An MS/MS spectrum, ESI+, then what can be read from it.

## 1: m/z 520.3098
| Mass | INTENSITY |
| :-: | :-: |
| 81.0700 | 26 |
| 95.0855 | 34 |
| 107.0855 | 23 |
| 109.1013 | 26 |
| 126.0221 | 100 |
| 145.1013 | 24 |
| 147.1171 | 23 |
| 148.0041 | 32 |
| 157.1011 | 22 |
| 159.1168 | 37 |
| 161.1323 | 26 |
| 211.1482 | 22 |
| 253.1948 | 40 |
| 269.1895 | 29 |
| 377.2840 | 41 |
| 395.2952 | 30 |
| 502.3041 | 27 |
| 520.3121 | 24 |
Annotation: Precursor ion composition C29H46NO5S+; no structure assigned. RT 231 s.
Assigned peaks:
  m/z 81.0700 C6H9+
  m/z 95.0855 C7H11+
  m/z 107.0855 C8H11+
  m/z 109.1013 C8H13+
  m/z 126.0221 C2H8NO3S+
  m/z 145.1013 C11H13+
  m/z 147.1171 C11H15+
  m/z 157.1011 C12H13+
  m/z 159.1168 C12H15+
  m/z 161.1323 C12H17+
  m/z 211.1482 C16H19+
  m/z 253.1948 C19H25+
  m/z 269.1895 C19H25O+
  m/z 377.2840 C27H37O+ loss of C2H9NO4S
  m/z 395.2952 C27H39O2+ loss of C2H7NO3S
  m/z 520.3121 C29H46NO5S+ precursor

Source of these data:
Source: Mus musculus
Acquired on: Q-Exactive
Preparation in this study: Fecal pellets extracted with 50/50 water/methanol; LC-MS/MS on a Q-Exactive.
Latitude and longitude as deposited: 32.84 N, 117.26 W
Dose: 6 weeks
Cage: 8
Material: feces
Genotype: LDLR knockout
Treatment: room air control
Extract: 50/50 water/methanol
Time: collection 7
Setting: On counter
Medium: high-fat diet
Study: Mouse Fecal Metabolites
Accession: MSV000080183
